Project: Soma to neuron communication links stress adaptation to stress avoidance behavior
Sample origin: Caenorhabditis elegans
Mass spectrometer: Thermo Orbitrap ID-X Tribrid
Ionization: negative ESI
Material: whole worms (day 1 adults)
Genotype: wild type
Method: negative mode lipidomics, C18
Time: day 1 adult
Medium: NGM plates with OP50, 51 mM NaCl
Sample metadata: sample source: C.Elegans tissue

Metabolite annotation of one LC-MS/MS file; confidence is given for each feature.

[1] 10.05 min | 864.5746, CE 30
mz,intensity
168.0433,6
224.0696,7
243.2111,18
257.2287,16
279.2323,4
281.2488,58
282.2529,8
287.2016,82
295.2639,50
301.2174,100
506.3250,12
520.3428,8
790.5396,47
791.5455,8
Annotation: Lipid: PC 38:6 (C46H80NO8P, [M+CH3COO]-).
Fragment ions: 790.5396: C45H77NO8P- (C3H6O2 lost); 506.3250: C25H49NO7P-; 301.2174: C20H29O2-; 295.2639: C19H35O2-; 287.2016: C19H27O2-; 281.2488: C18H33O2-; 243.2111: C18H27-; 224.0696: C7H15NO5P-; 168.0433: C4H11NO4P-

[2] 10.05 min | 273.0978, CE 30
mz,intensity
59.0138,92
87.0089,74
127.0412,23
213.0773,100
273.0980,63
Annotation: Ion formula C12H17O7-; adduct and structure open.
Fragment ions: 273.0980: precursor; 213.0773: C10H13O5- (C2H4O2 lost); 87.0089: C3H3O3-; 59.0138: C2H3O2-

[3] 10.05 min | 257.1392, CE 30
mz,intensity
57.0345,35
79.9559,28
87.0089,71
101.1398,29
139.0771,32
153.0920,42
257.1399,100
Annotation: Ion formula C13H21O5-; adduct and structure open.
Fragment ions: 257.1399: precursor; 153.0920: C9H13O2-; 139.0771: C8H11O2-; 87.0089: C3H3O3-; 57.0345: C3H5O-

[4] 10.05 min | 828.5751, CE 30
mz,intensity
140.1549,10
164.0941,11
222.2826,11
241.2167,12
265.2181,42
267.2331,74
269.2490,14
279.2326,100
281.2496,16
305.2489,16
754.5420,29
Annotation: phosphatidylcholine; PC 17:1_18:2; C43H80NO8P; [M+CH3COO]-.
Fragment ions: 305.2489: C20H33O2-; 279.2326: C18H31O2-; 269.2490: C17H33O2-; 267.2331: C17H31O2-; 265.2181: C17H29O2-; 241.2167: C15H29O2-

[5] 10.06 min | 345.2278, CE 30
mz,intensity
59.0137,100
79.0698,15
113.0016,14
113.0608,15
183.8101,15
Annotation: Ion formula C18H33O6-; adduct and structure open.
Fragment ions: 113.0608: C6H9O2-; 59.0137: C2H3O2-

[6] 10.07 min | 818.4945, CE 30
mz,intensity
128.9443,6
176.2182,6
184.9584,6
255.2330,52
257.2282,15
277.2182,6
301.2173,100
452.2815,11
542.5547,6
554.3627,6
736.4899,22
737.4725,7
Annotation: No annotation.

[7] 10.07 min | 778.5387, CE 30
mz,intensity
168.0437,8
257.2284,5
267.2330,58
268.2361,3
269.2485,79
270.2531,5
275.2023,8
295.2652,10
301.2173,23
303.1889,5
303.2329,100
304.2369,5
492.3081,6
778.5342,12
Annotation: Ion formula C44H77NO8P-; adduct and structure open. Class: Glycerophospholipids.
Fragment ions: 778.5342: precursor; 492.3081: C24H47NO7P-; 303.2329: C20H31O2-; 301.2173: C20H29O2-; 275.2023: C18H27O2-; 269.2485: C17H33O2-; 267.2330: C17H31O2-; 168.0437: C4H11NO4P-

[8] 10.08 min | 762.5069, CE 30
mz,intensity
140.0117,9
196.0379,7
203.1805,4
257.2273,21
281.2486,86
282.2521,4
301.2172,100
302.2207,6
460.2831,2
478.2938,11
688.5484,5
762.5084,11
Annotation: Head-group and chain ions give phosphatidylethanolamine: PE 18:1_20:5, C43H74NO8P, [M-H]-.
Fragment ions: 762.5084: precursor; 478.2938: C23H45NO7P-; 301.2172: C20H29O2-; 281.2486: C18H33O2-; 257.2273: C19H29-; 203.1805: C15H23-; 196.0379: C5H11NO5P-; 140.0117: C2H7NO4P-

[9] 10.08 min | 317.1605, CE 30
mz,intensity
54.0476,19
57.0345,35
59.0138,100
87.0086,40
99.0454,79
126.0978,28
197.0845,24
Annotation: Ion formula C15H25O7-; adduct and structure open.
Fragment ions: 99.0454: C5H7O2-; 87.0086: C3H3O3-; 59.0138: C2H3O2-; 57.0345: C3H5O-

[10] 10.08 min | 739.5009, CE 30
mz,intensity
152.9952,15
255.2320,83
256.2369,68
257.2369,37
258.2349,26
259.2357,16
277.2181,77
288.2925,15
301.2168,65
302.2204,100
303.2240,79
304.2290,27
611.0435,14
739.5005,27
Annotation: Unassigned.

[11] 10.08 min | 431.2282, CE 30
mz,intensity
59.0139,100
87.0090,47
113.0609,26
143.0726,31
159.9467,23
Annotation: Ion formula C21H35O9-; adduct and structure open.
Fragment ions: 113.0609: C6H9O2-; 87.0090: C3H3O3-; 59.0139: C2H3O2-

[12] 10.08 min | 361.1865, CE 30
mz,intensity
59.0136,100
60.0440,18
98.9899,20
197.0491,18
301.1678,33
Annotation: Ion formula C17H29O8-; adduct and structure open.
Fragment ions: 59.0136: C2H3O2-

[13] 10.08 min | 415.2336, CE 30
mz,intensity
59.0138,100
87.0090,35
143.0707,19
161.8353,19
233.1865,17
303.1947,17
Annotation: Ion formula C21H35O8-; adduct and structure open.
Fragment ions: 143.0707: C7H11O3-; 87.0090: C3H3O3-; 59.0138: C2H3O2-

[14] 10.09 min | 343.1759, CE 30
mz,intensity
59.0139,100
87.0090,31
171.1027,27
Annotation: Ion formula C17H27O7-; adduct and structure open.
Fragment ions: 171.1027: C9H15O3-; 87.0090: C3H3O3-; 59.0139: C2H3O2-

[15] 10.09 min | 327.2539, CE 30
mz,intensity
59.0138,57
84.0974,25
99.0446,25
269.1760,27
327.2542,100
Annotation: Ion formula C19H35O4-; adduct and structure open.
Fragment ions: 327.2542: precursor; 269.1760: C15H25O4- (C4H10 lost); 99.0446: C5H7O2-; 59.0138: C2H3O2-

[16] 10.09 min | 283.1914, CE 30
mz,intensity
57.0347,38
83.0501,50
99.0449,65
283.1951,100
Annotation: Ion formula C16H27O4-; adduct and structure open.
Fragment ions: 99.0449: C5H7O2-; 83.0501: C5H7O-; 57.0347: C3H5O-

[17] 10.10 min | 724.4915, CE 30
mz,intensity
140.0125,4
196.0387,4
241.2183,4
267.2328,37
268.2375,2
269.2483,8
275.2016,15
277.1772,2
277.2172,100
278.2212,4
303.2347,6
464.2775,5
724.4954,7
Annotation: [M-H]- of PE 17:1_18:3, C40H72NO8P (rule-based lipid annotation).
Fragment ions: 724.4954: precursor; 464.2775: C22H43NO7P-; 277.2172: C18H29O2-; 275.2016: C18H27O2-; 269.2483: C17H33O2-; 267.2328: C17H31O2-

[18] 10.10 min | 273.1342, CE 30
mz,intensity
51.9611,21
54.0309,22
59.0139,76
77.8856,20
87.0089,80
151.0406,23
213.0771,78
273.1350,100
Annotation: Ion formula C13H21O6-; adduct and structure open.
Fragment ions: 273.1350: precursor; 213.0771: C10H13O5- (C3H8O lost); 87.0089: C3H3O3-; 59.0139: C2H3O2-

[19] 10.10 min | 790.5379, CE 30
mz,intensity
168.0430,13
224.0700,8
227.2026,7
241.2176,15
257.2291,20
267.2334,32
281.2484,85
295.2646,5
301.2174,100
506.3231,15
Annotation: Likely formula C45H78NO8P ([M-H]-, ion C45H77NO8P-). Class: Glycerophospholipids.
Structure candidates for C45H78NO8P [M-H]-, most likely first: PE-NMe2(18:1(11Z)/20:5(5Z,8Z,11Z,14Z,17Z)), CCC=CCC=CCC=CCC=CCC=CCCCC(=O)OC(COC(=O)CCCCCCCCCC=CCCCCCC)COP(=O)(O)OCCN(C)C 0.10; PE-NMe2(20:5(5Z,8Z,11Z,14Z,17Z)/18:1(9Z)), CCC=CCC=CCC=CCC=CCC=CCCCC(=O)OCC(COP(=O)(O)OCCN(C)C)OC(=O)CCCCCCCC=CCCCCCCCC 0.05; none of these 0.85
Fragment ions: 301.2174: C20H29O2-; 295.2646: C19H35O2-; 281.2484: C18H33O2-; 267.2334: C17H31O2-; 241.2176: C15H29O2-; 224.0700: C7H15NO5P-; 168.0430: C4H11NO4P-

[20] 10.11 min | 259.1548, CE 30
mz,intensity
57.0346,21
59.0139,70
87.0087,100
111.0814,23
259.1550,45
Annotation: Ion formula C13H23O5-; adduct and structure open.
Fragment ions: 259.1550: precursor; 111.0814: C7H11O-; 87.0087: C3H3O3-; 59.0139: C2H3O2-; 57.0346: C3H5O-

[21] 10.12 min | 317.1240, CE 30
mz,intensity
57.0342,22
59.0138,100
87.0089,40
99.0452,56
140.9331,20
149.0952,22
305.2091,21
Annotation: Ion formula C14H21O8-; adduct and structure open.
Fragment ions: 99.0452: C5H7O2-; 87.0089: C3H3O3-; 59.0138: C2H3O2-; 57.0342: C3H5O-

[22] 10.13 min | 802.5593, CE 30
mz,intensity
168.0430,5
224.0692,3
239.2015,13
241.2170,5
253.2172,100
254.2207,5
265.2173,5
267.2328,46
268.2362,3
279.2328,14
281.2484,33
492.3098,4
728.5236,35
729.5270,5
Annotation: phosphatidylcholine; PC 16:1_17:1; C41H78NO8P; [M+CH3COO]-. Double-bond positions are not determined.
Fragment ions: 728.5236: C40H75NO8P- (C3H6O2 lost); 492.3098: C24H47NO7P-; 281.2484: C18H33O2-; 279.2328: C18H31O2-; 267.2328: C17H31O2-; 265.2173: C17H29O2-; 253.2172: C16H29O2-; 241.2170: C15H29O2-; 239.2015: C15H27O2-; 168.0430: C4H11NO4P-

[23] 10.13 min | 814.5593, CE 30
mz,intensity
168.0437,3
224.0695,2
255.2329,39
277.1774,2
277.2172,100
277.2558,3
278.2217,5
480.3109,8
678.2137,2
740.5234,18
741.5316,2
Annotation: phosphatidylcholine; PC 16:0_18:3; C42H78NO8P; [M+CH3COO]-.
Fragment ions: 740.5234: C41H75NO8P- (C3H6O2 lost); 480.3109: C23H47NO7P-; 277.2172: C18H29O2-; 255.2329: C16H31O2-

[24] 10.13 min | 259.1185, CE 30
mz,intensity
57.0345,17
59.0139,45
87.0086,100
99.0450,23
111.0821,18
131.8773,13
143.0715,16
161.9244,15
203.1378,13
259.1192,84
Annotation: Ion formula C12H19O6-; adduct and structure open.
Fragment ions: 259.1192: precursor; 143.0715: C7H11O3-; 111.0821: C7H11O-; 99.0450: C5H7O2-; 87.0086: C3H3O3-; 59.0139: C2H3O2-; 57.0345: C3H5O-

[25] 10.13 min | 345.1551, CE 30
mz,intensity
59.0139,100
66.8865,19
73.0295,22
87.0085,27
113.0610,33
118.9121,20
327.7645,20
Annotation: Ion formula C16H25O8-; adduct and structure open.
Fragment ions: 113.0610: C6H9O2-; 87.0085: C3H3O3-; 73.0295: C3H5O2-; 59.0139: C2H3O2-

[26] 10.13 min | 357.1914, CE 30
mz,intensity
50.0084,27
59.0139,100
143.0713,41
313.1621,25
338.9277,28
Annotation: Ion formula C18H29O7-; adduct and structure open.
Fragment ions: 143.0713: C7H11O3-; 59.0139: C2H3O2-

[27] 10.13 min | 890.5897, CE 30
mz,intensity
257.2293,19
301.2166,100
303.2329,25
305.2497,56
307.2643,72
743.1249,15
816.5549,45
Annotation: phosphatidylcholine; PC 40:7; C48H82NO8P; [M+CH3COO]-.
Fragment ions: 816.5549: C47H79NO8P- (C3H6O2 lost); 307.2643: C20H35O2-; 303.2329: C20H31O2-; 301.2166: C20H29O2-

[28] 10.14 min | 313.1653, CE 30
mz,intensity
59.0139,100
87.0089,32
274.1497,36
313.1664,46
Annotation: Ion formula C16H25O6-; adduct and structure open.
Fragment ions: 313.1664: precursor; 87.0089: C3H3O3-; 59.0139: C2H3O2-

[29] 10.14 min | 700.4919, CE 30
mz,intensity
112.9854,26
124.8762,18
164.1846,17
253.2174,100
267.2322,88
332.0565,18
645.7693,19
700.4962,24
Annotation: Likely formula C38H72NO8P ([M-H]-, ion C38H71NO8P-). Class: Glycerophospholipids.
Fragment ions: 700.4962: precursor; 267.2322: C17H31O2-; 253.2174: C16H29O2-

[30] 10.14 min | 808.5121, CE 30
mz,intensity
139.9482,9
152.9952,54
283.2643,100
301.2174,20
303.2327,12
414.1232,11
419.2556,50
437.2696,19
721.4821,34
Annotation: Head-group and chain ions give phosphatidylserine: PS 18:0_20:5, C44H76NO10P, [M-H]-.
Fragment ions: 721.4821: C41H70O8P- (C3H5NO2 lost); 437.2696: C28H37O4-; 419.2556: C21H40O6P-; 414.1232: C22H23O6P-•; 303.2327: C20H31O2-; 301.2174: C20H29O2-; 283.2643: C18H35O2-; 152.9952: C3H6O5P-
